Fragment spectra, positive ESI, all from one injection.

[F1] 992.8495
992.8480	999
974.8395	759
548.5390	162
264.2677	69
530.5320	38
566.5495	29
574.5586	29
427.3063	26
C60H114NO9+; most likely C60H113NO9 as [M+H]+. No structure assigned. Elutes at 562 s.
Ranked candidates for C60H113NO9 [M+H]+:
  0.09 CCCCCCCCC=CCCCCCCCC(=O)OCC1OC(OCC(NC(=O)CCCCCCCCCCCCCCCCC)C(O)C=CCCCCCCCCCCCCC)C(O)C(O)C1O (in silico)
  0.06 CCCCCCC=CCCCCCCCCCC(=O)OC1C(OCC(NC(=O)CCCCCCCCCCCCCCCCC)C(O)C=CCCCCCCCCCCCCC)OC(CO)C(O)C1O (in silico)
  0.85 not listed
Peak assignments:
  m/z 992.8480 precursor
  m/z 974.8395 C60H112NO8+ loss of H2O
  m/z 548.5390 C36H70NO2+
  m/z 264.2677 C18H34N+

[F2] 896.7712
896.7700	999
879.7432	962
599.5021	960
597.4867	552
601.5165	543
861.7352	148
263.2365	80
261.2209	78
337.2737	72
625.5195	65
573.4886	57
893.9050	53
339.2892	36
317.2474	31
Level 3: TG 54:6 | C57H98O6 | [M+NH4]+. Sum composition; the individual chains are not resolved. Elutes at 602 s.
Peak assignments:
  m/z 896.7700 precursor
  m/z 879.7432 C57H99O6+ loss of NH3
  m/z 861.7352 C57H97O5+ loss of H2O + NH3
  m/z 625.5195 C41H69O4+
  m/z 601.5165 C39H69O4+
  m/z 599.5021 C39H67O4+
  m/z 597.4867 C39H65O4+
  m/z 573.4886 C37H65O4+
  m/z 337.2737 C21H37O3+
  m/z 263.2365 C18H31O+
  m/z 261.2209 C18H29O+

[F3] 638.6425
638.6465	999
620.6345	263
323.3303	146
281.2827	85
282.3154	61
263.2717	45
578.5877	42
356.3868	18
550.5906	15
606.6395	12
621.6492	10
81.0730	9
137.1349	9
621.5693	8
C41H84NO3+; most likely C41H83NO3 as [M+H]+. No structure assigned. Elutes at 607 s.
Peak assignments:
  m/z 638.6465 precursor
  m/z 620.6345 C41H82NO2+ loss of H2O
  m/z 578.5877 C38H76NO2+ loss of C3H8O
  m/z 550.5906 C37H76NO+ loss of C4H8O2
  m/z 356.3868 C23H50NO+
  m/z 323.3303 C22H43O+
  m/z 282.3154 C19H40N+
  m/z 281.2827 C19H37O+
  m/z 263.2717 C19H35+

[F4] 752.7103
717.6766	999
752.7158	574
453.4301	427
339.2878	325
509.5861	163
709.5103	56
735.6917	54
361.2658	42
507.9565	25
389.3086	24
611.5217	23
Head-group and chain ions give diacylglycerol: DG 18:1_26:0, C47H90O5, [M+NH4]+. Chain lengths come from the fragments; sn-positions and double-bond positions are open. Elutes at 599 s.
Peak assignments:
  m/z 752.7158 precursor
  m/z 717.6766 C47H89O4+ loss of H2O + NH3
  m/z 453.4301 C29H57O3+
  m/z 339.2878 C21H39O3+

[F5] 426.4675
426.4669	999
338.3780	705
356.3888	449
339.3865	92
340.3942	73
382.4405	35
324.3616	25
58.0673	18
Composition C28H60NO+; not identified further. Elutes at 566 s.
Peak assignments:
  m/z 426.4669 precursor
  m/z 382.4405 C26H56N+ loss of C2H4O
  m/z 356.3888 C23H50NO+ loss of C5H10
  m/z 340.3942 C23H50N+ loss of C5H10O
  m/z 338.3780 C23H48N+ loss of C5H12O

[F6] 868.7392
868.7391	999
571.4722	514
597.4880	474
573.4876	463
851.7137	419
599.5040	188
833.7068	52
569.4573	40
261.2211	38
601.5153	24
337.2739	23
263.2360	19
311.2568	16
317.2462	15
Level 3: TG 52:6 | C55H94O6 | [M+NH4]+. Sum composition; the individual chains are not resolved. Elutes at 587 s.
Peak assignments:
  m/z 868.7391 precursor
  m/z 851.7137 C55H95O6+ loss of NH3
  m/z 601.5153 C39H69O4+
  m/z 599.5040 C39H67O4+
  m/z 597.4880 C39H65O4+
  m/z 573.4876 C37H65O4+
  m/z 571.4722 C37H63O4+
  m/z 569.4573 C37H61O4+
  m/z 337.2739 C21H37O3+
  m/z 261.2211 C18H29O+

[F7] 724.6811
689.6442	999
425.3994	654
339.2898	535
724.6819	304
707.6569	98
DG 18:1_24:0, C45H86O5, [M+NH4]+; diacylglycerol by its class-specific fragments. Chain lengths come from the fragments; sn-positions and double-bond positions are open. Elutes at 577 s.
Peak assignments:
  m/z 724.6819 precursor
  m/z 707.6569 C45H87O5+ loss of NH3
  m/z 689.6442 C45H85O4+ loss of H2O + NH3
  m/z 425.3994 C27H53O3+
  m/z 339.2898 C21H39O3+

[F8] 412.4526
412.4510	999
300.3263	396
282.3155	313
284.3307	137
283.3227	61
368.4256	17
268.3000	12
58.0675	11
C27H58NO+; most likely C27H58NO as [M]+. No structure assigned. Elutes at 546 s.
Peak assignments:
  m/z 412.4510 precursor
  m/z 368.4256 C25H54N+ loss of C2H4O
  m/z 300.3263 C19H42NO+
  m/z 284.3307 C19H42N+
  m/z 282.3155 C19H40N+

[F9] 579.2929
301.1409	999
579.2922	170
Composition C32H44NaO8+; not identified further. Elutes at 582 s.
Peak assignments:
  m/z 579.2922 precursor
  m/z 301.1409 C16H22NaO4+

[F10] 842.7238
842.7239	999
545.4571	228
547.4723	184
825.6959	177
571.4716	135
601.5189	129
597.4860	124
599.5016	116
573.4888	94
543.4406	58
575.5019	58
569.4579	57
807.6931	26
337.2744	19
Level 3: TG 50:5 | C53H92O6 | [M+NH4]+. Elutes at 587 s.
Peak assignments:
  m/z 842.7239 precursor
  m/z 825.6959 C53H93O6+ loss of NH3
  m/z 601.5189 C39H69O4+
  m/z 599.5016 C39H67O4+
  m/z 597.4860 C39H65O4+
  m/z 575.5019 C37H67O4+
  m/z 573.4888 C37H65O4+
  m/z 571.4716 C37H63O4+
  m/z 569.4579 C37H61O4+
  m/z 547.4723 C35H63O4+
  m/z 545.4571 C35H61O4+
  m/z 543.4406 C35H59O4+
  m/z 337.2744 C21H37O3+

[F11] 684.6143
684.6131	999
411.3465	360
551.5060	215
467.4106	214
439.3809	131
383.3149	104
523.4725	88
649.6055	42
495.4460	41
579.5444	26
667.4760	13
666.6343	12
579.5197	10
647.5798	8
Composition C41H82NO6+; not identified further. Elutes at 548 s.
Peak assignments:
  m/z 684.6131 precursor
  m/z 523.4725 C33H63O4+
  m/z 467.4106 C29H55O4+
  m/z 411.3465 C25H47O4+
  m/z 383.3149 C23H43O4+

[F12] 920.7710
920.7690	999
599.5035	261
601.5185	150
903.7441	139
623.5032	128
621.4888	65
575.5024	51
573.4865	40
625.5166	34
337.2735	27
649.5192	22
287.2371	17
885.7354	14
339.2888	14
[M+NH4]+ of TG 56:8, C59H98O6 (rule-based lipid annotation). Elutes at 601 s.
Peak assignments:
  m/z 920.7690 precursor
  m/z 903.7441 C59H99O6+ loss of NH3
  m/z 885.7354 C59H97O5+ loss of H2O + NH3
  m/z 649.5192 C43H69O4+
  m/z 625.5166 C41H69O4+
  m/z 623.5032 C41H67O4+
  m/z 621.4888 C41H65O4+
  m/z 601.5185 C39H69O4+
  m/z 599.5035 C39H67O4+
  m/z 575.5024 C37H67O4+
  m/z 573.4865 C37H65O4+
  m/z 339.2888 C21H39O3+
  m/z 337.2735 C21H37O3+
  m/z 287.2371 C20H31O+

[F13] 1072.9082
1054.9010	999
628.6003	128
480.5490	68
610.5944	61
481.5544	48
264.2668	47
[M+H]+ of HexCer 60:5;O3, C66H121NO9. Elutes at 578 s.
Peak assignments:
  m/z 1054.9010 C66H120NO8+ loss of H2O
  m/z 628.6003 C42H78NO2+
  m/z 610.5944 C42H76NO+
  m/z 480.5490 C33H70N+
  m/z 264.2668 C18H34N+

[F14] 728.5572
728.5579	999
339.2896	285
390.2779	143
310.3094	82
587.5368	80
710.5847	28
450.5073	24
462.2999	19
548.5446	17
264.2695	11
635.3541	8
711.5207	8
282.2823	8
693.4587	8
C41H79NO7P+; most likely C41H78NO7P as [M+H]+. No structure assigned. Likely class: Glycerophospholipids. Elutes at 549 s.
Peak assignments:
  m/z 728.5579 precursor
  m/z 587.5368 C39H71O3+
  m/z 462.2999 C23H45NO6P+
  m/z 339.2896 C21H39O3+
  m/z 310.3094 C20H40NO+

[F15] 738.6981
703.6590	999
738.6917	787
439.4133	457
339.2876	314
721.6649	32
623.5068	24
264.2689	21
DG 18:1_25:0, C46H88O5, [M+NH4]+; diacylglycerol by its class-specific fragments. Elutes at 589 s.
Peak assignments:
  m/z 738.6917 precursor
  m/z 703.6590 C46H87O4+ loss of H2O + NH3
  m/z 439.4133 C28H55O3+
  m/z 339.2876 C21H39O3+

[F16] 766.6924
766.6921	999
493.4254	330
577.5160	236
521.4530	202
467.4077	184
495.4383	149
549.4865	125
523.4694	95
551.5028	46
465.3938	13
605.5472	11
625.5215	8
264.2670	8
Lipid: TG 44:1 (C47H88O6, [M+NH4]+). Elutes at 589 s.
Peak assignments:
  m/z 766.6921 precursor
  m/z 577.5160 C37H69O4+
  m/z 551.5028 C35H67O4+
  m/z 549.4865 C35H65O4+
  m/z 523.4694 C33H63O4+
  m/z 521.4530 C33H61O4+
  m/z 495.4383 C31H59O4+
  m/z 493.4254 C31H57O4+
  m/z 467.4077 C29H55O4+

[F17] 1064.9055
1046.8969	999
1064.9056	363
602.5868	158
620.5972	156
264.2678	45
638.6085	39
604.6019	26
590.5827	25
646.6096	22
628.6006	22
C64H122NO10+; most likely C64H121NO10 as [M+H]+. No structure assigned. Elutes at 585 s.
Ranked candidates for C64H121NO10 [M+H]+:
  0.29 CCCCCCC=CCCCCCCCCCC(=O)OC1C(OCC(NC(=O)C(O)CCCCCCCCCCCCCCCCCCCC)C(O)C=CCCCCCCCCCCCCC)OC(CO)C(O)C1O
  0.71 not listed
Peak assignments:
  m/z 1064.9056 precursor
  m/z 1046.8969 C64H120NO9+ loss of H2O
  m/z 620.5972 C40H78NO3+
  m/z 602.5868 C40H76NO2+
  m/z 264.2678 C18H34N+

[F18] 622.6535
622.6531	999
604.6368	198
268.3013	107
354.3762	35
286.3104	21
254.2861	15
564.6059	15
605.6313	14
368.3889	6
C41H84NO2+; most likely C41H83NO2 as [M+H]+. No structure assigned. Elutes at 548 s.
Ranked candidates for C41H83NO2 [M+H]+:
  0.19 CCCCCCCCCCCCCCCCCCCCCCC(=O)NC(C)C(O)CCCCCCCCCCCCCCC (in silico)
  0.81 not listed
Peak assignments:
  m/z 622.6531 precursor
  m/z 604.6368 C41H82NO+ loss of H2O
  m/z 564.6059 C38H78NO+ loss of C3H6O
  m/z 286.3104 C18H40NO+

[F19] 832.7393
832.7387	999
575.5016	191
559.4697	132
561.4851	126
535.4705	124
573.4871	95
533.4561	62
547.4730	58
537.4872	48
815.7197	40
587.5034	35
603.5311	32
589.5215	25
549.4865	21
[M+NH4]+ of TG 49:3, C52H94O6 (rule-based lipid annotation). Only the total of carbons and double bonds is known. Elutes at 605 s.
Peak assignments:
  m/z 832.7387 precursor
  m/z 603.5311 C39H71O4+
  m/z 589.5215 C38H69O4+
  m/z 587.5034 C38H67O4+
  m/z 575.5016 C37H67O4+
  m/z 573.4871 C37H65O4+
  m/z 561.4851 C36H65O4+
  m/z 559.4697 C36H63O4+
  m/z 549.4865 C35H65O4+
  m/z 547.4730 C35H63O4+
  m/z 537.4872 C34H65O4+
  m/z 535.4705 C34H63O4+
  m/z 533.4561 C34H61O4+

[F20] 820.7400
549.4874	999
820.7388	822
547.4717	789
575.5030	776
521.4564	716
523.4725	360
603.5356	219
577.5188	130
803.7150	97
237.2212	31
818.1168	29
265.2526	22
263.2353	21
triacylglycerol; TG 48:2; C51H94O6; [M+NH4]+. Only the total of carbons and double bonds is known. Elutes at 604 s.
Peak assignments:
  m/z 820.7388 precursor
  m/z 803.7150 C51H95O6+ loss of NH3
  m/z 603.5356 C39H71O4+
  m/z 577.5188 C37H69O4+
  m/z 575.5030 C37H67O4+
  m/z 549.4874 C35H65O4+
  m/z 547.4717 C35H63O4+
  m/z 523.4725 C33H63O4+
  m/z 521.4564 C33H61O4+

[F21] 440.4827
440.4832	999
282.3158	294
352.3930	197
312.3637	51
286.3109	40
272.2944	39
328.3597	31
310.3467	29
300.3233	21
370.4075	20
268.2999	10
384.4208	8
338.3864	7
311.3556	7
Composition C29H62NO+; not identified further. Elutes at 584 s.
Peak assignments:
  m/z 440.4832 precursor
  m/z 352.3930 C24H50N+ loss of C5H12O
  m/z 312.3637 C21H46N+
  m/z 310.3467 C21H44N+
  m/z 286.3109 C18H40NO+
  m/z 282.3158 C19H40N+
  m/z 272.2944 C17H38NO+

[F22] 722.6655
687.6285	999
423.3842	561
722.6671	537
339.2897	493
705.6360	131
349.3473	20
Fragments are those of a diacylglycerol. Mass fits DG 18:1_24:1, C45H84O5, as [M+NH4]+. Double-bond positions are not determined. Elutes at 557 s.
Peak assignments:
  m/z 722.6671 precursor
  m/z 705.6360 C45H85O5+ loss of NH3
  m/z 687.6285 C45H83O4+ loss of H2O + NH3
  m/z 423.3842 C27H51O3+
  m/z 339.2897 C21H39O3+

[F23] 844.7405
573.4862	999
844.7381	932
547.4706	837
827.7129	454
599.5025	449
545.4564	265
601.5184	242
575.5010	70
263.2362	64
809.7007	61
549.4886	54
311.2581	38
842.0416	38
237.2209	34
Lipid: TG 50:4 (C53H94O6, [M+NH4]+). Elutes at 594 s.
Peak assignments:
  m/z 844.7381 precursor
  m/z 827.7129 C53H95O6+ loss of NH3
  m/z 809.7007 C53H93O5+ loss of H2O + NH3
  m/z 601.5184 C39H69O4+
  m/z 599.5025 C39H67O4+
  m/z 575.5010 C37H67O4+
  m/z 573.4862 C37H65O4+
  m/z 549.4886 C35H65O4+
  m/z 547.4706 C35H63O4+
  m/z 545.4564 C35H61O4+
  m/z 263.2362 C18H31O+

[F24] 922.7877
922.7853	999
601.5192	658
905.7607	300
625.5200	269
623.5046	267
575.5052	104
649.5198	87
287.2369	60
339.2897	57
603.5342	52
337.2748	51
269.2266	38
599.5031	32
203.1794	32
[M+NH4]+ of TG 56:7, C59H100O6 (rule-based lipid annotation). Elutes at 610 s.
Peak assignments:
  m/z 922.7853 precursor
  m/z 905.7607 C59H101O6+ loss of NH3
  m/z 649.5198 C43H69O4+
  m/z 625.5200 C41H69O4+
  m/z 623.5046 C41H67O4+
  m/z 603.5342 C39H71O4+
  m/z 601.5192 C39H69O4+
  m/z 599.5031 C39H67O4+
  m/z 339.2897 C21H39O3+
  m/z 337.2748 C21H37O3+
  m/z 287.2369 C20H31O+
  m/z 269.2266 C20H29+
  m/z 203.1794 C15H23+

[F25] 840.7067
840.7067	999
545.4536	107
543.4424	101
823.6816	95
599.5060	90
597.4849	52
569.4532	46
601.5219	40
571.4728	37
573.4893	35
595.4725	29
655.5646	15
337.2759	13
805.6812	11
triacylglycerol; TG 50:6; C53H90O6; [M+NH4]+. Elutes at 572 s.
Peak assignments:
  m/z 840.7067 precursor
  m/z 823.6816 C53H91O6+ loss of NH3
  m/z 655.5646 C43H75O4+
  m/z 599.5060 C39H67O4+
  m/z 597.4849 C39H65O4+
  m/z 595.4725 C39H63O4+
  m/z 573.4893 C37H65O4+
  m/z 571.4728 C37H63O4+
  m/z 569.4532 C37H61O4+
  m/z 545.4536 C35H61O4+
  m/z 543.4424 C35H59O4+
  m/z 337.2759 C24H35N+•

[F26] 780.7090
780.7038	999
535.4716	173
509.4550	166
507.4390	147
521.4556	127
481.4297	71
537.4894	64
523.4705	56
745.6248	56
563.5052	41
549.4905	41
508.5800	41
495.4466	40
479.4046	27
Composition C48H94NO6+; not identified further. Likely class: Glycerolipids. Elutes at 597 s.
Peak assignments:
  m/z 780.7038 precursor
  m/z 563.5052 C36H67O4+
  m/z 537.4894 C34H65O4+
  m/z 535.4716 C34H63O4+
  m/z 523.4705 C33H63O4+
  m/z 521.4556 C33H61O4+
  m/z 509.4550 C32H61O4+
  m/z 508.5800 C35H74N+
  m/z 507.4390 C32H59O4+

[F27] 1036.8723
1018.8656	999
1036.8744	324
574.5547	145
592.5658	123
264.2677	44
C62H118NO10+; most likely C62H117NO10 as [M+H]+. No structure assigned. Elutes at 570 s.
Ranked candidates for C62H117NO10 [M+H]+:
  0.30 CCCCCCC=CCCCCCCCCCC(=O)OC1C(OCC(NC(=O)C(O)CCCCCCCCCCCCCCCCCC)C(O)C=CCCCCCCCCCCCCC)OC(CO)C(O)C1O
  0.05 CCCCCCC=CCCCCCCCCCC(=O)OC1C(OCC(NC(=O)C(O)CCCCCCCCCCCCCCCCCCCC)C(O)C=CCCCCCCCCCCC)OC(CO)C(O)C1O
  0.65 not listed
Peak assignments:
  m/z 1036.8744 precursor
  m/z 1018.8656 C62H116NO9+ loss of H2O
  m/z 592.5658 C38H74NO3+
  m/z 574.5547 C38H72NO2+
  m/z 264.2677 C18H34N+

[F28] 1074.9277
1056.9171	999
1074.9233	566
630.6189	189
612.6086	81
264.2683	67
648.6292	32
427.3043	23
C66H124NO9+; most likely C66H123NO9 as [M+H]+. No structure assigned. Elutes at 593 s.
Ranked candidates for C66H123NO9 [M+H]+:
  0.17 CCCCCCC=CCCCCCCCCCC(=O)OC1C(OCC(NC(=O)CCCCCCCCCCCCCC=CCCCCCCCC)C(O)C=CCCCCCCCCCCCCC)OC(CO)C(O)C1O (in silico)
  0.83 not listed
Peak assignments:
  m/z 1074.9233 precursor
  m/z 1056.9171 C66H122NO8+ loss of H2O
  m/z 630.6189 C42H80NO2+
  m/z 612.6086 C42H78NO+
  m/z 264.2683 C18H34N+

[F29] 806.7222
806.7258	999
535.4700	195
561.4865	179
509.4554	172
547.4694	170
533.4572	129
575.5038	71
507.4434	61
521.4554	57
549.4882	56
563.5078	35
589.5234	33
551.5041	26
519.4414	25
triacylglycerol; TG 47:2; C50H92O6; [M+NH4]+. Elutes at 599 s.
Peak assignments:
  m/z 806.7258 precursor
  m/z 575.5038 C37H67O4+
  m/z 561.4865 C36H65O4+
  m/z 551.5041 C35H67O4+
  m/z 549.4882 C35H65O4+
  m/z 547.4694 C35H63O4+
  m/z 535.4700 C34H63O4+
  m/z 533.4572 C34H61O4+
  m/z 521.4554 C33H61O4+
  m/z 519.4414 C33H59O4+
  m/z 509.4554 C32H61O4+

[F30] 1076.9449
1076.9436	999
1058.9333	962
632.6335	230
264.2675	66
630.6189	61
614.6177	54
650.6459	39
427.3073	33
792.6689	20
[M+H]+ of HexCer 60:3;O3, C66H125NO9. Elutes at 611 s.
Peak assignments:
  m/z 1076.9436 precursor
  m/z 1058.9333 C66H124NO8+ loss of H2O
  m/z 650.6459 C42H84NO3+
  m/z 632.6335 C42H82NO2+
  m/z 630.6189 C42H80NO2+
  m/z 264.2675 C18H34N+

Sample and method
Species: Mus musculus
This injection: strain: C57BL/6; time: 24 weeks of age; material: dorsal root ganglia; treatment: high-fat diet plus streptozotocin
Study: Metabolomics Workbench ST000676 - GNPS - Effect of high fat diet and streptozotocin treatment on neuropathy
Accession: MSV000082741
